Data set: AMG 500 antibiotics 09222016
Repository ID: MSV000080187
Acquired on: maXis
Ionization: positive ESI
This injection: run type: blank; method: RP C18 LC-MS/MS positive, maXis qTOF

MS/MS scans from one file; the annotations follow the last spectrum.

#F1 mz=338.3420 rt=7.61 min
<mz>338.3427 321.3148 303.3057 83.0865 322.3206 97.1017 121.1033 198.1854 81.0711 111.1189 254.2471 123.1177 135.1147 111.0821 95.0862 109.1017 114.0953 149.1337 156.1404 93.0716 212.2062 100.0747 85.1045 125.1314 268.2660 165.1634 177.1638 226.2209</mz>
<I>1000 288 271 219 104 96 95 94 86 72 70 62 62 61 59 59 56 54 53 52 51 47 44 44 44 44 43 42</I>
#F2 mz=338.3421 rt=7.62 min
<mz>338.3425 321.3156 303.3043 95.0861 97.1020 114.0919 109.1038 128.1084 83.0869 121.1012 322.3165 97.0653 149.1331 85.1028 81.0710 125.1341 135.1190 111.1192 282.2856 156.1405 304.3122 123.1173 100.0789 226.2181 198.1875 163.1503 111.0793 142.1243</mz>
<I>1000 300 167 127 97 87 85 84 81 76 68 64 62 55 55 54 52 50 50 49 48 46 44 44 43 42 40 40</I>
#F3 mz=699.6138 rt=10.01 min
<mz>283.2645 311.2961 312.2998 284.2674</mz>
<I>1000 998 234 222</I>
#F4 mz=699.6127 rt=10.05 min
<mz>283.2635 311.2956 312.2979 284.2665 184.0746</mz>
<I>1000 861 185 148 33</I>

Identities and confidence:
F1 (338.3420): Ion C22H44NO+, likely [M+H]+ of C22H43NO; structure open. Class: Fatty Acyls.
Peaks:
  338.3427 = C22H44NO+ precursor
  321.3148 = C22H41O+ (loss of NH3)
  303.3057 = C22H39+ (loss of H2O + NH3)
  254.2471 = C16H32NO+ (loss of C6H12)
  198.1854 = C12H24NO+ (loss of C10H20)
  177.1638 = C13H21+ (loss of C9H23NO)
  165.1634 = C12H21+ (loss of C10H23NO)
  125.1314 = C9H17+
  123.1177 = C9H15+
  109.1017 = C8H13+
  100.0747 = C5H10NO+
  97.1017 = C7H13+
  95.0862 = C7H11+
  83.0865 = C6H11+
F2 (338.3421): Ion C22H44NO+, likely [M+H]+ of C22H43NO; structure open. Class: Fatty Acyls.
Peaks:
  338.3425 = C22H44NO+ precursor
  321.3156 = C22H41O+ (loss of NH3)
  303.3043 = C22H39+ (loss of H2O + NH3)
  149.1331 = C11H17+ (loss of C11H27NO)
  123.1173 = C9H15+
  121.1012 = C9H13+
  114.0919 = C6H12NO+
  97.1020 = C7H13+
  97.0653 = C6H9O+
  95.0861 = C7H11+
F3 (699.6138): Ion formula C42H83O7+; adduct and structure open.
Peaks:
  311.2961 = C20H39O2+
  283.2645 = C18H35O2+
F4 (699.6127): Ion formula C42H83O7+; adduct and structure open.
Peaks:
  311.2956 = C20H39O2+
  283.2635 = C18H35O2+
